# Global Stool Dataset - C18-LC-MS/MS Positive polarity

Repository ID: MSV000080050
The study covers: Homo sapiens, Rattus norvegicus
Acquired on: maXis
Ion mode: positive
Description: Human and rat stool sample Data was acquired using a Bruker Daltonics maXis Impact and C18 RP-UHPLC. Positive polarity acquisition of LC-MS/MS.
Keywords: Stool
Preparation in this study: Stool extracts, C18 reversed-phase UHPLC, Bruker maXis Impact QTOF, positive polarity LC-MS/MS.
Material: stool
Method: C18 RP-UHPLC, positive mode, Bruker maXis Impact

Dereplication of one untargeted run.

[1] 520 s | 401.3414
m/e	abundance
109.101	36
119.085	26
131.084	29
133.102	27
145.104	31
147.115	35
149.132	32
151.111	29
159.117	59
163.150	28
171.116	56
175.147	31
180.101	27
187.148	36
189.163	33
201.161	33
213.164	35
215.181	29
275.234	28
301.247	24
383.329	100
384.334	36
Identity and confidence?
Composition C27H45O2+; not identified further. Class: Steroids and steroid derivatives.
Peak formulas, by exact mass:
- 383.329 C27H43O+ (loss of H2O)
- 275.234 C19H31O+
- 215.181 C16H23+
- 213.164 C16H21+
- 189.163 C14H21+
- 187.148 C14H19+
- 175.147 C13H19+
- 171.116 C13H15+
- 159.117 C12H15+
- 151.111 C10H15O+
- 149.132 C11H17+
- 147.115 C11H15+
- 133.102 C10H13+
- 119.085 C9H11+
- 109.101 C8H13+

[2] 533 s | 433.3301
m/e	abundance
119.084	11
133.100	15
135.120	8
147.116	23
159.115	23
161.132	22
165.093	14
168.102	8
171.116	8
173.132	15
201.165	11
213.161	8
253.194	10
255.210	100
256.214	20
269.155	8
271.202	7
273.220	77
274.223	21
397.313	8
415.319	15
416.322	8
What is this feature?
C27H45O4+; most likely C27H44O4 as [M+H]+. No structure assigned.
Peak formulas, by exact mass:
- 415.319 C27H43O3+ (loss of H2O)
- 397.313 C27H41O2+ (loss of 2 H2O)
- 273.220 C19H29O+
- 255.210 C19H27+
- 201.165 C15H21+
- 173.132 C13H17+
- 171.116 C13H15+
- 161.132 C12H17+
- 159.115 C12H15+
- 147.116 C11H15+
- 133.100 C10H13+
- 119.084 C9H11+

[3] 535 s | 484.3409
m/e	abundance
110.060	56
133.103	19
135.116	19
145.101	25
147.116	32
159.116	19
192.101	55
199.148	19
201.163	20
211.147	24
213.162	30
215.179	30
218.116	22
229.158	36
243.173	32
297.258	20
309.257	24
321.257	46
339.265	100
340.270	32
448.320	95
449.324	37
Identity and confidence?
Composition C30H46NO4+; not identified further. Class: Steroids and steroid derivatives.
Peak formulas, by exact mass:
- 448.320 C30H42NO2+ (loss of 2 H2O)
- 339.265 C24H35O+
- 321.257 C24H33+
- 309.257 C23H33+
- 297.258 C22H33+
- 243.173 C17H23O+
- 229.158 C16H21O+
- 218.116 C13H16NO2+
- 215.179 C16H23+
- 213.162 C16H21+
- 211.147 C16H19+
- 201.163 C15H21+
- 199.148 C15H19+
- 192.101 C11H14NO2+
- 159.116 C12H15+
- 147.116 C11H15+
- 145.101 C11H13+
- 135.116 C10H15+
- 110.060 C6H8NO+

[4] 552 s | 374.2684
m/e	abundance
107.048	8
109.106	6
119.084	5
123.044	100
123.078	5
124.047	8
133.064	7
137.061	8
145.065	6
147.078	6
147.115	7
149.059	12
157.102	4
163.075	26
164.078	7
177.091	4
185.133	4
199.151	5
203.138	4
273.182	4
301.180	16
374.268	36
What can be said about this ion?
Composition C23H36NO3+; not identified further. Class: Phenols.
Peak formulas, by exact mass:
- 374.268 C23H36NO3+ precursor
- 301.180 C19H25O3+ (loss of C4H11N)
- 185.133 C14H17+
- 177.091 C11H13O2+
- 163.075 C10H11O2+
- 157.102 C12H13+
- 149.059 C9H9O2+
- 147.115 C11H15+
- 145.065 C10H9O+
- 137.061 C8H9O2+
- 133.064 C9H9O+
- 123.044 C7H7O2+
- 107.048 C7H7O+

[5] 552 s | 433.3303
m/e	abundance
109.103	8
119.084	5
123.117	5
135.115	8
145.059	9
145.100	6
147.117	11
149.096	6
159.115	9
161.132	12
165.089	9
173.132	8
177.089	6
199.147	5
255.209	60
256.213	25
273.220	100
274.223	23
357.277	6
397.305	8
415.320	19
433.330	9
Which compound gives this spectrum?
C27H45O4+; most likely C27H44O4 as [M+H]+. No structure assigned.
Peak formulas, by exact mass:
- 433.330 C27H45O4+ precursor
- 415.320 C27H43O3+ (loss of H2O)
- 357.277 C24H37O2+ (loss of C3H8O2)
- 273.220 C19H29O+
- 255.209 C19H27+
- 199.147 C15H19+
- 173.132 C13H17+
- 161.132 C12H17+
- 149.096 C10H13O+
- 147.117 C11H15+
- 145.100 C11H13+
- 123.117 C9H15+

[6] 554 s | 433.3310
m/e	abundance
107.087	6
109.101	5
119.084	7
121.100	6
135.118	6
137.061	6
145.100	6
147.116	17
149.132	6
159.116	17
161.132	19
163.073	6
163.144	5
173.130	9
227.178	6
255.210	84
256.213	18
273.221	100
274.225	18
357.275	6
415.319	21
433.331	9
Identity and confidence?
C27H45O4+; most likely C27H44O4 as [M+H]+. No structure assigned.
Peak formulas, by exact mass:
- 433.331 C27H45O4+ precursor
- 415.319 C27H43O3+ (loss of H2O)
- 357.275 C24H37O2+ (loss of C3H8O2)
- 273.221 C19H29O+
- 255.210 C19H27+
- 227.178 C17H23+
- 161.132 C12H17+
- 159.116 C12H15+
- 149.132 C11H17+
- 147.116 C11H15+
- 145.100 C11H13+
- 137.061 C8H9O2+
- 135.118 C10H15+
- 121.100 C9H13+
- 119.084 C9H11+
- 109.101 C8H13+
- 107.087 C8H11+

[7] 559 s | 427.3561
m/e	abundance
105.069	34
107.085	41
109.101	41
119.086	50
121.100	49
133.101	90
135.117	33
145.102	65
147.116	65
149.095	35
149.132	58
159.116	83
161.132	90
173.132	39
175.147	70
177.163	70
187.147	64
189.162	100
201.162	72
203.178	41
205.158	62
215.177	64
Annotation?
Composition C29H47O2+; not identified further.
Peak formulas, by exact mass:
- 215.177 C16H23+
- 205.158 C14H21O+
- 203.178 C15H23+
- 201.162 C15H21+
- 189.162 C14H21+
- 187.147 C14H19+
- 177.163 C13H21+
- 175.147 C13H19+
- 173.132 C13H17+
- 161.132 C12H17+
- 159.116 C12H15+
- 149.132 C11H17+
- 149.095 C10H13O+
- 147.116 C11H15+
- 145.102 C11H13+
- 135.117 C10H15+
- 133.101 C10H13+
- 121.100 C9H13+
- 119.086 C9H11+
- 109.101 C8H13+
- 107.085 C8H11+
- 105.069 C8H9+

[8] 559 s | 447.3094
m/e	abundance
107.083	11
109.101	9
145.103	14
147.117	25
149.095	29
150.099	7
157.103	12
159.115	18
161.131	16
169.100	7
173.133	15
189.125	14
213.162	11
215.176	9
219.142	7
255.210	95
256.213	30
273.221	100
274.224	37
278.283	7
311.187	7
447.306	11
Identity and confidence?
C27H43O5+; most likely C27H42O5 as [M+H]+. No structure assigned.
Peak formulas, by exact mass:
- 447.306 C27H43O5+ precursor
- 311.187 C17H27O5+
- 273.221 C19H29O+
- 255.210 C19H27+
- 213.162 C16H21+
- 173.133 C13H17+
- 169.100 C13H13+
- 161.131 C12H17+
- 149.095 C10H13O+
- 147.117 C11H15+
- 109.101 C8H13+
Chance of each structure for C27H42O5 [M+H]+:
- CC1COC2(OC3CC4C5CCC6CC(O)CCC6(C)C5CCC4(C)C3C2C)C(O)C1=O 30%
- CC1C2C(CC3C4CCC5CC(O)CCC5(C)C4CCC32C)OC12CCC(C(=O)O)CO2 (in silico) 4%
- something else 66%

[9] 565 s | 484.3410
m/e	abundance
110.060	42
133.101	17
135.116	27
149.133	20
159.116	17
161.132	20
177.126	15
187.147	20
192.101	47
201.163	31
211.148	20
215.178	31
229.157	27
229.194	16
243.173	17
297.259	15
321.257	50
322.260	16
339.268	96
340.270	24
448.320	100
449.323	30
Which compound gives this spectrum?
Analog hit: a known compound | CC(CCC(=O)NCCC(=O)O)C1CCC2C3CCC4CC(O)CCC4(C)C3CC(O)C12C | [M+H-2H2O]+ | delta +56.0262 | +C3H4O. Ion formula C30H46NO4+. Treat the relationship as a lead only.
Peak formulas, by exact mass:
- 339.268 C24H35O+
- 321.257 C24H33+
- 297.259 C22H33+
- 243.173 C17H23O+
- 229.194 C17H25+
- 229.157 C16H21O+
- 215.178 C16H23+
- 211.148 C16H19+
- 201.163 C15H21+
- 187.147 C14H19+
- 177.126 C12H17O+
- 161.132 C12H17+
- 159.116 C12H15+
- 149.133 C11H17+
- 135.116 C10H15+
- 133.101 C10H13+

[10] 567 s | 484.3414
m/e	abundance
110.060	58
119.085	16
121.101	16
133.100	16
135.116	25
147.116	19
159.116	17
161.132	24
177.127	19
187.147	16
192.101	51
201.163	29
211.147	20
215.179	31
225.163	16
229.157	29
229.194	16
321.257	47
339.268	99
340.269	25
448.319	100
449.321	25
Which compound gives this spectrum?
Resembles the [M+H]+ spectrum of Phe-DCA (CC(CCC(=O)NC(Cc1ccccc1)C(=O)O)C1CCC2C3CCC4CC(O)CCC4(C)C3CC(O)C12C, m/z 540.3684); the precursor differs by -C3H4O. Likely C30H45NO4, observed as [M+H]+. Treat the relationship as a lead only.
Peak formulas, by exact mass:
- 448.319 C30H42NO2+ (loss of 2 H2O)
- 339.268 C24H35O+
- 321.257 C24H33+
- 229.194 C17H25+
- 229.157 C16H21O+
- 225.163 C17H21+
- 215.179 C16H23+
- 211.147 C16H19+
- 201.163 C15H21+
- 192.101 C11H14NO2+
- 187.147 C14H19+
- 177.127 C12H17O+
- 161.132 C12H17+
- 159.116 C12H15+
- 147.116 C11H15+
- 135.116 C10H15+
- 133.100 C10H13+
- 121.101 C9H13+
- 119.085 C9H11+
- 110.060 C6H8NO+

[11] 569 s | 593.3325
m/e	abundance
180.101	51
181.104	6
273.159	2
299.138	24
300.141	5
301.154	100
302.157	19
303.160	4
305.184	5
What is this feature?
Composition C33H45N4O6+; not identified further. Class: Tetrapyrroles and derivatives.
Peak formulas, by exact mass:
- 301.154 C17H21N2O3+
- 299.138 C17H19N2O3+

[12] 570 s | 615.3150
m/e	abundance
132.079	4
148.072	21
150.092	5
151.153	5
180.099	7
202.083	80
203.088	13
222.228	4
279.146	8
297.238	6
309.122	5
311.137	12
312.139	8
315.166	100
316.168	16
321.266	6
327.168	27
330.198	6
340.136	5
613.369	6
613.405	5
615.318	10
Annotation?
C33H44N4NaO6+; most likely C33H44N4O6 as [M+Na]+. No structure assigned. Class: Tetrapyrroles and derivatives.
Peak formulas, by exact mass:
- 615.318 C33H44N4NaO6+ precursor
- 321.266 C18H33N4O+
- 297.238 C16H34NaO3+
- 150.092 C9H12NO+
Chance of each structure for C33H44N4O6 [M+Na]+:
- C=CC1=C(C)C(Cc2[nH]c(CC3=C(CCC(=O)O)C(C)C(=CC4NC(=O)C(C)C4CC)N3)c(CCC(=O)O)c2C)NC1=O 14%
- something else 86%

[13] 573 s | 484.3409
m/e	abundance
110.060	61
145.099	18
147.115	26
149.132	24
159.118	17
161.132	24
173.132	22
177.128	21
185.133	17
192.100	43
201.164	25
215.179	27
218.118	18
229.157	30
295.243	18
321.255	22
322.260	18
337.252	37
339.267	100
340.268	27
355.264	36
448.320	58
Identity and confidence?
C30H46NO4+; most likely C30H45NO4 as [M+H]+. No structure assigned. Class: Steroids and steroid derivatives.
Peak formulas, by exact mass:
- 448.320 C30H42NO2+ (loss of 2 H2O)
- 355.264 C24H35O2+
- 339.267 C24H35O+
- 337.252 C24H33O+
- 321.255 C24H33+
- 295.243 C22H31+
- 229.157 C16H21O+
- 218.118 C13H16NO2+
- 215.179 C16H23+
- 201.164 C15H21+
- 192.100 C11H14NO2+
- 185.133 C14H17+
- 177.128 C12H17O+
- 173.132 C13H17+
- 161.132 C12H17+
- 159.118 C12H15+
- 149.132 C11H17+
- 145.099 C11H13+
- 110.060 C6H8NO+
Chance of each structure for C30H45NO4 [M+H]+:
- CC(CCC(=O)Nc1ccccc1O)C1CCC2C3CCC4CC(O)CCC4(C)C3CC(O)C12C (in silico) 13%
- something else 87%

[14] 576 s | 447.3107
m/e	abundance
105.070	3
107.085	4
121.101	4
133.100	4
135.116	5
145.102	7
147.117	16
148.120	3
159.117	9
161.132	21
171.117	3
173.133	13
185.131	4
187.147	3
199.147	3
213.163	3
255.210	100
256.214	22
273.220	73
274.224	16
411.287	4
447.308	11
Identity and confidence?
C27H43O5+; most likely C27H42O5 as [M+H]+. No structure assigned. Class: Steroids and steroid derivatives.
Peak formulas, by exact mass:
- 447.308 C27H43O5+ precursor
- 411.287 C27H39O3+ (loss of 2 H2O)
- 273.220 C19H29O+
- 255.210 C19H27+
- 173.133 C13H17+
- 161.132 C12H17+
- 159.117 C12H15+
- 147.117 C11H15+
- 145.102 C11H13+
- 135.116 C10H15+
- 133.100 C10H13+
- 107.085 C8H11+
Chance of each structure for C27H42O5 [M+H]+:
- CC1COC2(OC3CC4C5CCC6CC(O)CCC6(C)C5CCC4(C)C3C2C)C(O)C1=O 30%
- CC1C2C(CC3C4CCC5CC(O)CCC5(C)C4CCC32C)OC12CCC(C(=O)O)CO2 (in silico) 4%
- something else 66%

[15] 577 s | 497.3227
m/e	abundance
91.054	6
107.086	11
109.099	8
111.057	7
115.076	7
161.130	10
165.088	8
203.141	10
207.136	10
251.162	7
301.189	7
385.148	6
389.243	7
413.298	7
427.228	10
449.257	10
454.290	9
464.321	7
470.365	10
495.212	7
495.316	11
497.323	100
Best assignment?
Not annotated.

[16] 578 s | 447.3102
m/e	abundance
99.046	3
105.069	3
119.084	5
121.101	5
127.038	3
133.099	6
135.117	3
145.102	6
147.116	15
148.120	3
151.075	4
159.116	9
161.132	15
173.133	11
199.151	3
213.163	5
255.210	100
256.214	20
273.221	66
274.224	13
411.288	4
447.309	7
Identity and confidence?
C27H43O5+; most likely C27H42O5 as [M+H]+. No structure assigned. Class: Steroids and steroid derivatives.
Peak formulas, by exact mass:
- 447.309 C27H43O5+ precursor
- 273.221 C19H29O+
- 255.210 C19H27+
- 213.163 C16H21+
- 173.133 C13H17+
- 161.132 C12H17+
- 159.116 C12H15+
- 151.075 C9H11O2+
- 147.116 C11H15+
- 145.102 C11H13+
- 121.101 C9H13+
- 119.084 C9H11+
Chance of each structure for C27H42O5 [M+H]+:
- CC1COC2(OC3CC4C5CCC6CC(O)CCC6(C)C5CCC4(C)C3C2C)C(O)C1=O 30%
- CC1C2C(CC3C4CCC5CC(O)CCC5(C)C4CCC32C)OC12CCC(C(=O)O)CO2 (in silico) 4%
- something else 66%

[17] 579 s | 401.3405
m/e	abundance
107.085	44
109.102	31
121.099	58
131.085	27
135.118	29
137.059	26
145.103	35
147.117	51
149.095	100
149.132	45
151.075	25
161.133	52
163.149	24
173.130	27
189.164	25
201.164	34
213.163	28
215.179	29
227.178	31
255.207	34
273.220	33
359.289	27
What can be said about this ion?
Composition C27H45O2+; not identified further. Class: Steroids and steroid derivatives.
Peak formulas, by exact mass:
- 273.220 C19H29O+
- 227.178 C17H23+
- 215.179 C16H23+
- 213.163 C16H21+
- 201.164 C15H21+
- 189.164 C14H21+
- 163.149 C12H19+
- 161.133 C12H17+
- 151.075 C9H11O2+
- 149.132 C11H17+
- 149.095 C10H13O+
- 147.117 C11H15+
- 137.059 C8H9O2+
- 135.118 C10H15+
- 131.085 C10H11+
- 109.102 C8H13+
- 107.085 C8H11+
Chance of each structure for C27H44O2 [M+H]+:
- Calcidiol, C=C1CCC(O)CC1=CC=C1CCCC2(C)C1CCC2C(C)CCCC(C)(C)O 24%
- C=CCC(O)CCC(C)C1CCC2C3CC=C4CC(O)CCC4(C)C3CCC12C 8%
- cholesta-5,7-dien-3beta,25-diol, CC(CCCC(C)(C)O)C1CCC2C3=CC=C4CC(O)CCC4(C)C3CCC21C 8%
- 25-epoxycholesterol, CC(CCC1OC1(C)C)C1CCC2C3CC=C4CC(O)CCC4(C)C3CCC12C 5%
- 22-ketocholesterol, CC(C)CCC(=O)C(C)C1CCC2C3CC=C4CC(O)CCC4(C)C3CCC12C 4%
- something else 51%

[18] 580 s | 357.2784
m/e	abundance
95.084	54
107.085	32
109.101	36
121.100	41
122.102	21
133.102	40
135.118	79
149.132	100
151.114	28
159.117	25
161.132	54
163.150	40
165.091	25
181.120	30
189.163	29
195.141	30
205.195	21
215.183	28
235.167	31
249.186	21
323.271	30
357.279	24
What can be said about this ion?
Ion formula probably C24H37O2+. Class: Steroids and steroid derivatives.
Peak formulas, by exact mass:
- 357.279 C24H37O2+ precursor
- 249.186 C16H25O2+
- 235.167 C15H23O2+
- 205.195 C15H25+
- 189.163 C14H21+
- 165.091 C10H13O2+
- 161.132 C12H17+
- 159.117 C12H15+
- 149.132 C11H17+
- 135.118 C10H15+
- 133.102 C10H13+
- 121.100 C9H13+
- 109.101 C8H13+
- 107.085 C8H11+
- 95.084 C7H11+

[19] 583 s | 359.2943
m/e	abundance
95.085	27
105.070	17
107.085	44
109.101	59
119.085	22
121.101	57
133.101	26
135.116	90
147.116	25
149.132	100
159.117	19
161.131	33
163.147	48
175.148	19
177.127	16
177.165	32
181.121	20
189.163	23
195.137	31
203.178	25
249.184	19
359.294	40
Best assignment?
Composition C24H39O2+; not identified further. Class: Steroids and steroid derivatives.
Peak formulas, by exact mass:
- 359.294 C24H39O2+ precursor
- 249.184 C16H25O2+
- 203.178 C15H23+
- 195.137 C12H19O2+
- 189.163 C14H21+
- 181.121 C11H17O2+
- 177.165 C13H21+
- 177.127 C12H17O+
- 175.148 C13H19+
- 163.147 C12H19+
- 161.131 C12H17+
- 159.117 C12H15+
- 149.132 C11H17+
- 147.116 C11H15+
- 135.116 C10H15+
- 133.101 C10H13+
- 121.101 C9H13+
- 119.085 C9H11+
- 109.101 C8H13+
- 107.085 C8H11+
- 105.070 C8H9+
- 95.085 C7H11+

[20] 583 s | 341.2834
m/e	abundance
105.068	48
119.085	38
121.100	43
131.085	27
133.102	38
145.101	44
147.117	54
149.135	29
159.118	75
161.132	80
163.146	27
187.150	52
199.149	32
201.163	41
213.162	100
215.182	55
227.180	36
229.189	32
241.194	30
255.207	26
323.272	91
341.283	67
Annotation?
Composition C24H37O+; not identified further. Class: Steroids and steroid derivatives.
Peak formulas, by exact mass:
- 341.283 C24H37O+ precursor
- 323.272 C24H35+ (loss of H2O)
- 241.194 C18H25+
- 227.180 C17H23+
- 213.162 C16H21+
- 201.163 C15H21+
- 199.149 C15H19+
- 161.132 C12H17+
- 147.117 C11H15+
- 145.101 C11H13+
- 133.102 C10H13+
- 131.085 C10H11+
- 121.100 C9H13+
- 119.085 C9H11+
- 105.068 C8H9+

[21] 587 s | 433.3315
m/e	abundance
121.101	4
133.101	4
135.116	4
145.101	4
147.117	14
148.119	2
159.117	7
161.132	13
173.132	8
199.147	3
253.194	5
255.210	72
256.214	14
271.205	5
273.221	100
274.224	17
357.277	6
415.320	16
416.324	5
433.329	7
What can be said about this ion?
Composition C27H45O4+; not identified further.
Peak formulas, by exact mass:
- 433.329 C27H45O4+ precursor
- 415.320 C27H43O3+ (loss of H2O)
- 357.277 C24H37O2+ (loss of C3H8O2)
- 273.221 C19H29O+
- 271.205 C19H27O+
- 255.210 C19H27+
- 173.132 C13H17+
- 161.132 C12H17+
- 159.117 C12H15+
- 147.117 C11H15+
- 145.101 C11H13+

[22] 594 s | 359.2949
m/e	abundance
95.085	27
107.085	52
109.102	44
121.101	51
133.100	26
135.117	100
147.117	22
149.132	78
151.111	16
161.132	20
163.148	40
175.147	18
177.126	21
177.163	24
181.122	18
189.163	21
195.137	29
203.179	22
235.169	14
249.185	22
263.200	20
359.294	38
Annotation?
Composition C24H39O2+; not identified further. Class: Steroids and steroid derivatives.
Peak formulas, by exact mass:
- 359.294 C24H39O2+ precursor
- 263.200 C17H27O2+ (loss of C7H12)
- 249.185 C16H25O2+
- 235.169 C15H23O2+
- 203.179 C15H23+
- 195.137 C12H19O2+
- 189.163 C14H21+
- 181.122 C11H17O2+
- 177.163 C13H21+
- 177.126 C12H17O+
- 175.147 C13H19+
- 163.148 C12H19+
- 161.132 C12H17+
- 151.111 C10H15O+
- 149.132 C11H17+
- 147.117 C11H15+
- 135.117 C10H15+
- 133.100 C10H13+
- 121.101 C9H13+
- 109.102 C8H13+
- 107.085 C8H11+
- 95.085 C7H11+

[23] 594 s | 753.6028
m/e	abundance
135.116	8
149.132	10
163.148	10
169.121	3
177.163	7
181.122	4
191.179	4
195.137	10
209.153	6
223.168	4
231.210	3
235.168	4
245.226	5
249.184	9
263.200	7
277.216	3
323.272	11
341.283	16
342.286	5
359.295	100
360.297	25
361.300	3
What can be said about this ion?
Composition C48H81O6+; not identified further. Class: Steroids and steroid derivatives.
Peak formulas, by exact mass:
- 359.295 C24H39O2+
- 341.283 C24H37O+
- 323.272 C24H35+
- 263.200 C17H27O2+
- 249.184 C16H25O2+
- 245.226 C18H29+
- 209.153 C13H21O2+
- 195.137 C12H19O2+
- 181.122 C11H17O2+
- 177.163 C13H21+
- 163.148 C12H19+
- 149.132 C11H17+
- 135.116 C10H15+

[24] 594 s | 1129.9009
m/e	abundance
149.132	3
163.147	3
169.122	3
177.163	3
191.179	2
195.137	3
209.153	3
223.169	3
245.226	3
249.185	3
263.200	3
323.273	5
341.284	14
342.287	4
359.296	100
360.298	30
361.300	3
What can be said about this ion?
Not annotated.

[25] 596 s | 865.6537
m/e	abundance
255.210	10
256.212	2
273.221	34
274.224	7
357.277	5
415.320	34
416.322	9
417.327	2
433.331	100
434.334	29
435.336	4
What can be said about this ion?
Composition C54H89O8+; not identified further.
Peak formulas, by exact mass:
- 433.331 C27H45O4+
- 415.320 C27H43O3+
- 357.277 C24H37O2+
- 273.221 C19H29O+
- 255.210 C19H27+
